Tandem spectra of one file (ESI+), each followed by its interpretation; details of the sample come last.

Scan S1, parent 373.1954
strong (>30%): 373.1957 [precursor] 113.0594 [C6H9O2+]
medium (5-30%): 355.1859 [C17H27N2O6+ (loss of H2O)] 243.1330 [C11H19N2O4+] 131.0812 [C5H11N2O2+] 114.0551 [C5H8NO2+] 96.0442 [C5H6NO+] 95.0488 [C6H7O+] 86.0599 [C4H8NO+] 85.0759 [C4H9N2+] 85.0647 [C5H9O+] 70.0652 [C4H8N+] 68.0497 [C4H6N+] 67.0544 [C5H7+]
weak (<5%): 309.1407 261.1438 228.1224 225.1224 198.1123 71.0491 [C4H7O+] 57.0700
-> Likely formula C17H28N2O7 ([M+H]+, ion C17H29N2O7+). Likely class: Carboxylic acids and derivatives. (p = 0.94). Retention time: 117 s.
Ranked candidates for C17H28N2O7 [M+H]+: CC(=CC(=O)N(O)CCCC(N)C(=O)OCCC(C)=CC(=O)O)CCO (in silico), p=0.21; something else, p=0.79

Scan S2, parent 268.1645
strong (>30%): 268.1647 [precursor] 226.1545 [C11H20N3O2+ (loss of C2H2O)] 209.1279 [C11H17N2O2+ (loss of C2H5NO)]
medium (5-30%): 125.0705 [C6H9N2O+] 84.0806 [C5H10N+] 70.0652 [C4H8N+]
weak (<5%): 251.1383 250.1547 208.1441 191.1177 181.1328 153.0656 126.0910 [C7H12NO+]
-> Likely formula C13H21N3O3 ([M+H]+, ion C13H22N3O3+). (p = 0.95). Retention time: 76 s.
Ranked candidates for C13H21N3O3 [M+H]+: CC(=O)NCCCCC1NC(=O)C2CCCN2C1=O (in silico), p=0.21; something else, p=0.79

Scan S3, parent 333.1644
strong (>30%): 333.1645 [precursor] 146.0807 [C6H12NO3+] 114.0546 [C5H8NO2+]
medium (5-30%): 272.1118 [C12H18NO6+ (loss of C2H7NO)] 128.0702 [C6H10NO2+] 127.0385 [C6H7O3+] 113.0593 [C6H9O2+] 99.0438 [C5H7O2+] 86.0598 [C4H8NO+] 68.0496 [C4H6N+]
weak (<5%): 254.1014 243.1328 131.0811 109.0282 [C6H5O2+] 100.0756 [C5H10NO+] 98.0598 96.0440 [C5H6NO+] 84.0805 82.0651 81.0335 [C5H5O+] 70.0652 [C4H8N+] 62.0602 [C2H8NO+]
-> Formula C14H24N2O7 ([M+H]+), rings plus double bonds: 4. No structure assigned. Retention time: 99 s.

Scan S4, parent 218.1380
strong (>30%): 218.1382 [precursor] 200.1275 [C10H18NO3+ (loss of H2O)] 113.0593 [C6H9O2+] 106.0860 [C4H12NO2+] 88.0755 [C4H10NO+]
medium (5-30%): 188.1277 [C9H18NO3+ (loss of CH2O)] 182.1171 [C10H16NO2+ (loss of 2 H2O)] 170.1172 [C9H16NO2+ (loss of CH4O2)] 128.0703 [C6H10NO2+ (loss of C4H10O2)] 95.0489 [C6H7O+] 73.0649 [C4H9O+] 71.0492 [C4H7O+] 70.0652 [C4H8N+] 67.0544 [C5H7+] 55.0546 [C4H7+]
weak (<5%): 146.0807 140.0703 116.0702 86.0598 83.0490 82.0652 71.0731
-> Ion formula C10H20NO4+; adduct and structure open. (p = 1.00). Retention time: 89 s.

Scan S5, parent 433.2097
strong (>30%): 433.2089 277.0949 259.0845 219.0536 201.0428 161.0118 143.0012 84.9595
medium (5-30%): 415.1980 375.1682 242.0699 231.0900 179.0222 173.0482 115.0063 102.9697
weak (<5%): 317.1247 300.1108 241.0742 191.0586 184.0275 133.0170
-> No annotation. Retention time: 112 s.

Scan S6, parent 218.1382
strong (>30%): 218.1383 [precursor] 200.1275 [C10H18NO3+ (loss of H2O)] 113.0594 [C6H9O2+] 106.0860 [C4H12NO2+] 88.0755 [C4H10NO+]
medium (5-30%): 188.1276 [C9H18NO3+ (loss of CH2O)] 182.1171 [C10H16NO2+ (loss of 2 H2O)] 170.1174 [C9H16NO2+ (loss of CH4O2)] 128.0703 [C6H10NO2+ (loss of C4H10O2)] 95.0489 [C6H7O+] 73.0649 [C4H9O+] 71.0493 [C4H7O+] 70.0653 [C4H8N+] 67.0544 [C5H7+]
weak (<5%): 146.0810 140.0702 116.0704 86.0600 83.0492 82.0652 71.0730 55.0545 [C4H7+]
-> Ion formula C10H20NO4+; adduct and structure open. (p = 1.00). Retention time: 95 s.

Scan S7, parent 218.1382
strong (>30%): 218.1382 [precursor] 200.1275 [C10H18NO3+ (loss of H2O)] 113.0593 [C6H9O2+] 106.0860 [C4H12NO2+] 88.0755 [C4H10NO+]
medium (5-30%): 188.1276 [C9H18NO3+ (loss of CH2O)] 182.1170 [C10H16NO2+ (loss of 2 H2O)] 170.1170 [C9H16NO2+ (loss of CH4O2)] 128.0703 [C6H10NO2+ (loss of C4H10O2)] 95.0489 [C6H7O+] 73.0649 [C4H9O+] 71.0493 [C4H7O+] 70.0652 [C4H8N+] 67.0544 [C5H7+] 55.0546 [C4H7+]
weak (<5%): 146.0809 140.0703 116.0703 86.0599 85.0646 82.0650 71.0730
-> Ion formula C10H20NO4+; adduct and structure open. (p = 1.00). Retention time: 86 s.

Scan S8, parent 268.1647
strong (>30%): 268.1649 [precursor] 226.1546 [C11H20N3O2+ (loss of C2H2O)] 209.1279 [C11H17N2O2+ (loss of C2H5NO)]
medium (5-30%): 125.0706 [C6H9N2O+] 84.0807 [C5H10N+]
weak (<5%): 251.1385 250.1548 191.1170 181.1328 126.0910 [C7H12NO+] 112.0752 70.0652 [C4H8N+]
-> Likely formula C13H21N3O3 ([M+H]+, ion C13H22N3O3+). (p = 0.95). Retention time: 69 s.
Ranked candidates for C13H21N3O3 [M+H]+: CC(=O)NCCCCC1NC(=O)C2CCCN2C1=O (in silico), p=0.21; something else, p=0.79

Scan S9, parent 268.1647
strong (>30%): 268.1647 [precursor] 226.1545 [C11H20N3O2+ (loss of C2H2O)] 209.1279 [C11H17N2O2+ (loss of C2H5NO)]
medium (5-30%): 125.0706 [C6H9N2O+]
weak (<5%): 250.1547 208.1439 191.1172 181.1331 153.0652 126.0909 [C7H12NO+] 112.0752 84.0807 [C5H10N+] 70.0653
-> Likely formula C13H21N3O3 ([M+H]+, ion C13H22N3O3+). Likely class: Carboxylic acids and derivatives. (p = 0.95). Retention time: 65 s.
Ranked candidates for C13H21N3O3 [M+H]+: CC(=O)NCCCCC1NC(=O)C2CCCN2C1=O (in silico), p=0.21; something else, p=0.79

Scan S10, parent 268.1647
strong (>30%): 268.1649 [precursor] 226.1546 [C11H20N3O2+ (loss of C2H2O)] 209.1280 [C11H17N2O2+ (loss of C2H5NO)]
medium (5-30%): 125.0706 [C6H9N2O+] 84.0807 [C5H10N+]
weak (<5%): 251.1382 250.1549 191.1171 181.1329 [C10H17N2O+ (loss of C3H5NO2)] 126.0911 [C7H12NO+] 70.0653 [C4H8N+]
-> Likely formula C13H21N3O3 ([M+H]+, ion C13H22N3O3+). Likely class: Carboxylic acids and derivatives. (p = 0.95). Retention time: 72 s.
Ranked candidates for C13H21N3O3 [M+H]+: CC(=O)NCCCCC1NC(=O)C2CCCN2C1=O (in silico), p=0.21; something else, p=0.79

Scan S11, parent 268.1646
strong (>30%): 268.1648 [precursor] 226.1545 [C11H20N3O2+ (loss of C2H2O)] 209.1279 [C11H17N2O2+ (loss of C2H5NO)]
medium (5-30%): 125.0706 [C6H9N2O+] 84.0807 [C5H10N+]
weak (<5%): 251.1381 [C13H19N2O3+ (loss of NH3)] 250.1548 191.1178 181.1334 126.0912 [C7H12NO+] 70.0652 [C4H8N+]
-> Likely formula C13H21N3O3 ([M+H]+, ion C13H22N3O3+). Likely class: Carboxylic acids and derivatives. (p = 0.95). Retention time: 82 s.
Ranked candidates for C13H21N3O3 [M+H]+: CC(=O)NCCCCC1NC(=O)C2CCCN2C1=O (in silico), p=0.21; something else, p=0.79

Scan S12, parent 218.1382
strong (>30%): 218.1383 [precursor] 200.1276 [C10H18NO3+ (loss of H2O)] 113.0594 [C6H9O2+] 106.0860 [C4H12NO2+] 88.0755 [C4H10NO+]
medium (5-30%): 188.1277 [C9H18NO3+ (loss of CH2O)] 182.1171 [C10H16NO2+ (loss of 2 H2O)] 170.1173 [C9H16NO2+ (loss of CH4O2)] 128.0703 [C6H10NO2+ (loss of C4H10O2)] 95.0489 [C6H7O+] 73.0649 [C4H9O+] 71.0493 [C4H7O+] 70.0653 [C4H8N+] 67.0544 [C5H7+]
weak (<5%): 146.0809 140.0702 116.0704 86.0598 83.0487 82.0652 71.0731 55.0546 [C4H7+]
-> Ion formula C10H20NO4+; adduct and structure open. (p = 1.00). Retention time: 83 s.

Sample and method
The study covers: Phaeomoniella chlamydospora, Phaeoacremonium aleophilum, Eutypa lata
MS platform: Q Exactive
Material: fungal culture extract
Data set: Fungal Siderophores
